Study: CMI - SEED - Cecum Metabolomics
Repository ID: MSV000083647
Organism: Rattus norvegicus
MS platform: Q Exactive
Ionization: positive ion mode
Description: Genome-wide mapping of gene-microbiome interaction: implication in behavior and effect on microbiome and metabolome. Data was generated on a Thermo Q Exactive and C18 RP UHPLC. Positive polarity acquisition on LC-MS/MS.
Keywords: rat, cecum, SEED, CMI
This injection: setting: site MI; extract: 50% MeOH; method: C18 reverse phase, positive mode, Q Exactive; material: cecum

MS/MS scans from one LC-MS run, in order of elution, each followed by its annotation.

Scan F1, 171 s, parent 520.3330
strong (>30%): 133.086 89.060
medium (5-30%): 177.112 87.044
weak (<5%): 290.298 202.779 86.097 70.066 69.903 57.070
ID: [M+NH4]+ of C22H46O12: undecaethylene glycol, OCCOCCOCCOCCOCCOCCOCCOCCOCCOCCOCCO. Likely class: Organooxygen compounds.
Chance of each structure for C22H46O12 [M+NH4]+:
  95% undecaethylene glycol, OCCOCCOCCOCCOCCOCCOCCOCCOCCOCCOCCO
  5% other
Assigned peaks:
  m/z 87.044 C4H7O2+
  m/z 89.060 C4H9O2+ from *CCOCCO
  m/z 133.086 C6H13O3+ from *CCOCCOCCO
  m/z 177.112 C8H17O4+ from *CCOCCOCCOCCO

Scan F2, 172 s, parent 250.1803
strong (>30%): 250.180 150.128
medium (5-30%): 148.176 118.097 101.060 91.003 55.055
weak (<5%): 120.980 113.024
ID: The ion is C15H24NO2+.
Assigned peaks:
  m/z 55.055 C4H7+
  m/z 101.060 C5H9O2+
  m/z 150.128 C10H16N+
  m/z 250.180 precursor

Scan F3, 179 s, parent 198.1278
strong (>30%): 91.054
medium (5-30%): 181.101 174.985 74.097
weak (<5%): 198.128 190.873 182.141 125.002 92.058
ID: The ion is C14H16N+. Likely class: Benzene and substituted derivatives.
Assigned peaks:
  m/z 91.054 C7H7+
  m/z 181.101 C14H13+
  m/z 198.128 precursor

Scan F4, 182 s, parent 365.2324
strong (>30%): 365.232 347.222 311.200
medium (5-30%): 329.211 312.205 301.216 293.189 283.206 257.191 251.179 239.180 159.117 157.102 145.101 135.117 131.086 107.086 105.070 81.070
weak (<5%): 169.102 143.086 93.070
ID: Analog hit: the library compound | CC(CCC(=O)O)C1CCC2C3C(=O)C(O)C4CC(O)CCC4(C)C3CCC12C | [M+H]+ | delta -42.0470 | -C3H6. That gives C21H32O5 ([M+H]+). The scaffold is a hypothesis.
Assigned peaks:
  m/z 81.070 C6H9+
  m/z 93.070 C7H9+
  m/z 105.070 C8H9+
  m/z 107.086 C8H11+
  m/z 131.086 C10H11+
  m/z 135.117 C10H15+
  m/z 143.086 C11H11+
  m/z 145.101 C11H13+
  m/z 157.102 C12H13+
  m/z 159.117 C12H15+
  m/z 169.102 C13H13+
  m/z 239.180 C18H23+
  m/z 251.179 C19H23+
  m/z 283.206 C20H27O+
  m/z 293.189 C21H25O+
  m/z 301.216 C20H29O2+
  m/z 311.200 C21H27O2+
  m/z 329.211 C21H29O3+
  m/z 347.222 C21H31O4+
  m/z 365.232 precursor

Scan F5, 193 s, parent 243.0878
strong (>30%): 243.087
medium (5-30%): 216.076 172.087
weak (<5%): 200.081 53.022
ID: [M+H]+ of C12H10N4O2: lumichrome, Cc1cc2nc3[nH]c(=O)[nH]c(=O)c3nc2cc1C. Likely class: Pteridines and derivatives.
Chance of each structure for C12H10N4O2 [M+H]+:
  94% lumichrome, Cc1cc2nc3[nH]c(=O)[nH]c(=O)c3nc2cc1C
  6% other
Assigned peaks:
  m/z 172.087 C10H10N3+
  m/z 200.081 C11H10N3O+
  m/z 216.076 C11H10N3O2+
  m/z 243.087 precursor

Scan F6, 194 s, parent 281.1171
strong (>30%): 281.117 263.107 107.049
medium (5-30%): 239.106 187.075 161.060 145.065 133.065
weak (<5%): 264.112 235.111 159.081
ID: The ion is C18H17O3+.
Assigned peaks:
  m/z 107.049 C7H7O+
  m/z 133.065 C9H9O+
  m/z 145.065 C10H9O+
  m/z 161.060 C10H9O2+
  m/z 187.075 C12H11O2+
  m/z 239.106 C16H15O2+
  m/z 263.107 C18H15O2+
  m/z 281.117 precursor

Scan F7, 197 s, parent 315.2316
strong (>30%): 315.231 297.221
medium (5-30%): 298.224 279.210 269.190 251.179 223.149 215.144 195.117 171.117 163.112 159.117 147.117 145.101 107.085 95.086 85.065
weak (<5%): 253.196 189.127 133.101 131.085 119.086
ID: The ion is C21H31O2+. Likely class: Steroids and steroid derivatives.
Assigned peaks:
  m/z 85.065 C5H9O+
  m/z 95.086 C7H11+
  m/z 107.085 C8H11+
  m/z 119.086 C9H11+
  m/z 131.085 C10H11+
  m/z 133.101 C10H13+
  m/z 145.101 C11H13+
  m/z 147.117 C11H15+
  m/z 159.117 C12H15+
  m/z 163.112 C11H15O+
  m/z 171.117 C13H15+
  m/z 189.127 C13H17O+
  m/z 215.144 C15H19O+
  m/z 251.179 C19H23+
  m/z 253.196 C19H25+
  m/z 269.190 C19H25O+
  m/z 279.210 C21H27+
  m/z 297.221 C21H29O+
  m/z 315.231 precursor

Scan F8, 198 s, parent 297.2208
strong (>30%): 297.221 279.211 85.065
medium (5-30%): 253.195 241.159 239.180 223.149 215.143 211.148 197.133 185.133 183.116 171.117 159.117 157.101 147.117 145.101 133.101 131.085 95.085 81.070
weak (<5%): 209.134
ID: The ion is C21H29O+. Likely class: Steroids and steroid derivatives. Possibly an in-source product of F7.
Assigned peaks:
  m/z 81.070 C6H9+
  m/z 85.065 C5H9O+
  m/z 95.085 C7H11+
  m/z 131.085 C10H11+
  m/z 133.101 C10H13+
  m/z 145.101 C11H13+
  m/z 147.117 C11H15+
  m/z 157.101 C12H13+
  m/z 159.117 C12H15+
  m/z 171.117 C13H15+
  m/z 183.116 C14H15+
  m/z 185.133 C14H17+
  m/z 197.133 C15H17+
  m/z 211.148 C16H19+
  m/z 215.143 C15H19O+
  m/z 223.149 C17H19+
  m/z 239.180 C18H23+
  m/z 241.159 C17H21O+
  m/z 253.195 C19H25+
  m/z 279.211 C21H27+
  m/z 297.221 precursor

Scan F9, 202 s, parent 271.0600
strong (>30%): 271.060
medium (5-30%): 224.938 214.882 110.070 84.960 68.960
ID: Not annotated.

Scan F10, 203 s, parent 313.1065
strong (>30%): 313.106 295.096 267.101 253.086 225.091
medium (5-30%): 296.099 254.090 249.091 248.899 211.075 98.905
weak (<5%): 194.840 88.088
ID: C18H17O5+; most likely C18H16O5 as [M+H]+. No structure assigned.
Assigned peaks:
  m/z 211.075 C14H11O2+
  m/z 225.091 C15H13O2+
  m/z 249.091 C17H13O2+
  m/z 253.086 C16H13O3+
  m/z 267.101 C17H15O3+
  m/z 295.096 C18H15O4+
  m/z 313.106 precursor

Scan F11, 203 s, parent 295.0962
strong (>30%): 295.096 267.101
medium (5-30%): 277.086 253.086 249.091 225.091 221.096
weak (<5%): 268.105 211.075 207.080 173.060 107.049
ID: The ion is C18H15O4+.
Assigned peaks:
  m/z 207.080 C15H11O+
  m/z 221.096 C16H13O+
  m/z 225.091 C15H13O2+
  m/z 249.091 C17H13O2+
  m/z 253.086 C16H13O3+
  m/z 267.101 C17H15O3+
  m/z 277.086 C18H13O3+
  m/z 295.096 precursor

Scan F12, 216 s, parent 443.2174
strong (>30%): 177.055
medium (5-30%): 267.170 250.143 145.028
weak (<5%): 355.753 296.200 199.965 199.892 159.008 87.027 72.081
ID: The ion is C24H31N2O6+. Likely class: Cinnamic acids and derivatives.
Assigned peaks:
  m/z 145.028 C9H5O2+
  m/z 177.055 C10H9O3+
  m/z 267.170 C14H23N2O3+

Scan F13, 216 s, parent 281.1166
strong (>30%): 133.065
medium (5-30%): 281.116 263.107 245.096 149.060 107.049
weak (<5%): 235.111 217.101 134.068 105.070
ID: The ion is C18H17O3+. Likely class: Furanoid lignans.
Assigned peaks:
  m/z 107.049 C7H7O+
  m/z 133.065 C9H9O+
  m/z 149.060 C9H9O2+
  m/z 245.096 C18H13O+
  m/z 263.107 C18H15O2+
  m/z 281.116 precursor

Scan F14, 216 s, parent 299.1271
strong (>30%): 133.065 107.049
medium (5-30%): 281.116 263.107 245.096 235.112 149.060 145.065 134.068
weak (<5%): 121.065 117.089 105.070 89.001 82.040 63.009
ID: Putatively Enterolactone (C18H18O4, [M+H]+): O=C1OCC(Cc2cccc(O)c2)C1Cc1cccc(O)c1. (Lignans, neolignans and related compounds / Furanoid lignans).
Assigned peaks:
  m/z 105.070 C8H9+
  m/z 107.049 C7H7O+ from *Cc1cccc(O)c1
  m/z 121.065 C8H9O+
  m/z 133.065 C9H9O+
  m/z 145.065 C10H9O+
  m/z 149.060 C9H9O2+
  m/z 235.112 C17H15O+
  m/z 245.096 C18H13O+
  m/z 263.107 C18H15O2+
  m/z 281.116 C18H17O3+

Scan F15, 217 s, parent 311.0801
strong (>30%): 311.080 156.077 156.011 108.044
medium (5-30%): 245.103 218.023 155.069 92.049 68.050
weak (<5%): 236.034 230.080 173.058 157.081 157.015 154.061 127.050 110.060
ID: Putatively Sulfadimethoxine (C12H14N4O4S, [M+H]+): COc1cc(NS(=O)(=O)c2ccc(N)cc2)nc(OC)n1 Alternative with the same formula: Sulfadoxine (COc1ncnc(NS(=O)(=O)c2ccc(N)cc2)c1OC). Compound class: Benzene and substituted derivatives.
Assigned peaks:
  m/z 92.049 C6H6N+
  m/z 108.044 C6H6NO+
  m/z 110.060 C6H8NO+
  m/z 127.050 C5H7N2O2+
  m/z 154.061 C6H8N3O2+
  m/z 156.011 C6H6NO2S+
  m/z 156.077 C6H10N3O2+
  m/z 218.023 C6H8N3O4S+
  m/z 245.103 C12H13N4O2+
  m/z 311.080 precursor

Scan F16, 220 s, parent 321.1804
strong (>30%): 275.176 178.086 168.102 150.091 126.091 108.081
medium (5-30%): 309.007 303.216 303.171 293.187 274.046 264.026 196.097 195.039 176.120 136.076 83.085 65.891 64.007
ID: C17H25N2O4+; most likely C17H24N2O4 as [M+H]+. No structure assigned.
Assigned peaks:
  m/z 83.085 C6H11+
  m/z 108.081 C7H10N+
  m/z 126.091 C7H12NO+
  m/z 136.076 C8H10NO+
  m/z 150.091 C9H12NO+
  m/z 168.102 C9H14NO2+
  m/z 178.086 C10H12NO2+
  m/z 195.039 C8H7N2O4+
  m/z 196.097 C10H14NO3+
  m/z 275.176 C16H23N2O2+
  m/z 293.187 C16H25N2O3+
  m/z 303.171 C17H23N2O3+

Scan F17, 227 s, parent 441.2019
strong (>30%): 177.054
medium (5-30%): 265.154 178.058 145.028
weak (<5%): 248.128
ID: Diferuloyl putrescine, C24H28N2O6, [M+H]+, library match (level 2). SMILES COc1cc(C=CC(=O)NCCCCNC(=O)C=Cc2ccc(O)c(OC)c2)ccc1O. Class: Benzenoids > Phenols.
Assigned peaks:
  m/z 145.028 C9H5O2+
  m/z 177.054 C10H9O3+ feruloyl acylium
  m/z 248.128 C14H18NO3+ from *CCCCNC(=O)C=Cc1ccc(O)c(OC)c1
  m/z 265.154 C14H21N2O3+ from *NCCCCNC(=O)C=Cc1ccc(O)c(OC)c1

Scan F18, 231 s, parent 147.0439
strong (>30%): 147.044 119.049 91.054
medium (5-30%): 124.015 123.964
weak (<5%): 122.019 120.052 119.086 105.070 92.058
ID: The ion is C9H7O2+. Possibly formed in the source.
Assigned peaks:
  m/z 91.054 C7H7+
  m/z 119.049 C8H7O+
  m/z 147.044 precursor

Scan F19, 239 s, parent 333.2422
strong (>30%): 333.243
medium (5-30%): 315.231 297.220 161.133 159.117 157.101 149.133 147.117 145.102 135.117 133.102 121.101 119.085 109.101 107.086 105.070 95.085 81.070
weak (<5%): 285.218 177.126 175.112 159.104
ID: The ion is C21H33O3+.
Assigned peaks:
  m/z 81.070 C6H9+
  m/z 95.085 C7H11+
  m/z 105.070 C8H9+
  m/z 107.086 C8H11+
  m/z 109.101 C8H13+
  m/z 119.085 C9H11+
  m/z 121.101 C9H13+
  m/z 133.102 C10H13+
  m/z 135.117 C10H15+
  m/z 145.102 C11H13+
  m/z 147.117 C11H15+
  m/z 149.133 C11H17+
  m/z 157.101 C12H13+
  m/z 159.117 C12H15+
  m/z 161.133 C12H17+
  m/z 175.112 C12H15O+
  m/z 297.220 C21H29O+
  m/z 315.231 C21H31O2+
  m/z 333.243 precursor

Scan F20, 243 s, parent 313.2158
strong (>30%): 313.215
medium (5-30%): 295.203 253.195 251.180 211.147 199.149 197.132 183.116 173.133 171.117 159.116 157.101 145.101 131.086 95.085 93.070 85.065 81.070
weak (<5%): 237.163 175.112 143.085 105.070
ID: The ion is C21H29O2+.
Chance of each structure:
  30% dydrogesterone, CC(=O)C1CCC2C3C=CC4=CC(=O)CCC4(C)C3CCC12C as [M+H]+
  6% CC(=O)C1CCC2C3CC(=O)C4CC(=O)CCC4(C)C3CCC12C as [M+H-H2O]+
  4% CC(=O)C1CCC2(C)C(CC(=O)C3C4CCC(=O)C4(C)CCC32)C1 as [M+H-H2O]+
  60% other
Assigned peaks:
  m/z 81.070 C6H9+
  m/z 85.065 C5H9O+
  m/z 93.070 C7H9+
  m/z 95.085 C7H11+
  m/z 105.070 C8H9+
  m/z 131.086 C10H11+
  m/z 143.085 C11H11+
  m/z 145.101 C11H13+
  m/z 157.101 C12H13+
  m/z 159.116 C12H15+
  m/z 171.117 C13H15+
  m/z 173.133 C13H17+
  m/z 175.112 C12H15O+
  m/z 183.116 C14H15+
  m/z 197.132 C15H17+
  m/z 199.149 C15H19+
  m/z 211.147 C16H19+
  m/z 237.163 C18H21+
  m/z 251.180 C19H23+
  m/z 253.195 C19H25+
  m/z 313.215 precursor

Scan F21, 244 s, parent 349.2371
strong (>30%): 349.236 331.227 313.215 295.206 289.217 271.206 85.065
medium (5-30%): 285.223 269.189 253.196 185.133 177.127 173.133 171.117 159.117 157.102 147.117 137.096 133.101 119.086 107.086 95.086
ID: C21H33O4+; most likely C21H32O4 as [M+H]+. No structure assigned. Likely class: Steroids and steroid derivatives.
Chance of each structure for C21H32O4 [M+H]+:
  35% CC(=O)C1(O)CCC2C3CCC4CC(O)CCC4(C)C3C(=O)CC21C
  9% CC(=O)C1CCC2C3CCC4CC(O)C(O)CC4(C)C3C(=O)CC12C
  8% Alfadolone, CC12CC(=O)C3C(CCC4CC(O)CCC43C)C1CCC2C(=O)CO
  4% CC(=O)C1CCC2C3CCC4CC(=O)C(O)(O)CC4(C)C3CCC12C
  3% CC(=O)C1CCC2C3CCC4CC5(O)CCC4(C)C3(O5)C(O)CC12C
  41% other
Assigned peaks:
  m/z 85.065 C5H9O+
  m/z 95.086 C7H11+
  m/z 107.086 C8H11+
  m/z 119.086 C9H11+
  m/z 133.101 C10H13+
  m/z 137.096 C9H13O+
  m/z 147.117 C11H15+
  m/z 157.102 C12H13+
  m/z 159.117 C12H15+
  m/z 171.117 C13H15+
  m/z 173.133 C13H17+
  m/z 177.127 C12H17O+
  m/z 185.133 C14H17+
  m/z 271.206 C19H27O+
  m/z 289.217 C19H29O2+
  m/z 295.206 C21H27O+
  m/z 313.215 C21H29O2+
  m/z 331.227 C21H31O3+
  m/z 349.236 precursor

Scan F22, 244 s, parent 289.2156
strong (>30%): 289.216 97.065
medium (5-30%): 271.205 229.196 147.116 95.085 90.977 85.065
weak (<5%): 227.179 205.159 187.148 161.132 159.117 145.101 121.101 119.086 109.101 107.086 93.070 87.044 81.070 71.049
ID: The ion is C19H29O2+.
Assigned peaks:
  m/z 71.049 C4H7O+
  m/z 81.070 C6H9+
  m/z 85.065 C5H9O+
  m/z 87.044 C4H7O2+
  m/z 93.070 C7H9+
  m/z 95.085 C7H11+
  m/z 97.065 C6H9O+
  m/z 107.086 C8H11+
  m/z 109.101 C8H13+
  m/z 119.086 C9H11+
  m/z 121.101 C9H13+
  m/z 145.101 C11H13+
  m/z 147.116 C11H15+
  m/z 159.117 C12H15+
  m/z 161.132 C12H17+
  m/z 187.148 C14H19+
  m/z 205.159 C14H21O+
  m/z 227.179 C17H23+
  m/z 229.196 C17H25+
  m/z 271.205 C19H27O+
  m/z 289.216 precursor

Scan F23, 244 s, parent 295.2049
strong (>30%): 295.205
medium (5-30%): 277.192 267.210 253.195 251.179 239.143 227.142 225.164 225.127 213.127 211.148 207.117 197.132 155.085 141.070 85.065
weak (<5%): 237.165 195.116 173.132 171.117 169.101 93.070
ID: The ion is C21H27O+.
Assigned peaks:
  m/z 85.065 C5H9O+
  m/z 93.070 C7H9+
  m/z 141.070 C11H9+
  m/z 155.085 C12H11+
  m/z 169.101 C13H13+
  m/z 171.117 C13H15+
  m/z 173.132 C13H17+
  m/z 195.116 C15H15+
  m/z 197.132 C15H17+
  m/z 207.117 C16H15+
  m/z 211.148 C16H19+
  m/z 213.127 C15H17O+
  m/z 225.127 C16H17O+
  m/z 225.164 C17H21+
  m/z 227.142 C16H19O+
  m/z 237.165 C18H21+
  m/z 239.143 C17H19O+
  m/z 251.179 C19H23+
  m/z 253.195 C19H25+
  m/z 267.210 C20H27+
  m/z 295.205 precursor

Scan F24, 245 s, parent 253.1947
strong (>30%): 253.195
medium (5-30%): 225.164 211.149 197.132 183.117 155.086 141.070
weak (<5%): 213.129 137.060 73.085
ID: The ion is C19H25+.
Assigned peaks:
  m/z 141.070 C11H9+
  m/z 155.086 C12H11+
  m/z 183.117 C14H15+
  m/z 197.132 C15H17+
  m/z 211.149 C16H19+
  m/z 225.164 C17H21+
  m/z 253.195 precursor

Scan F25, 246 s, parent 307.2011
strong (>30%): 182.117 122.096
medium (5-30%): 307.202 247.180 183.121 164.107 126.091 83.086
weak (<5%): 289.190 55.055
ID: Ion formula probably C17H27N2O3+.
Assigned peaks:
  m/z 83.086 C6H11+
  m/z 122.096 C8H12N+
  m/z 126.091 C7H12NO+
  m/z 164.107 C10H14NO+
  m/z 182.117 C10H16NO2+
  m/z 247.180 C15H23N2O+
  m/z 307.202 precursor
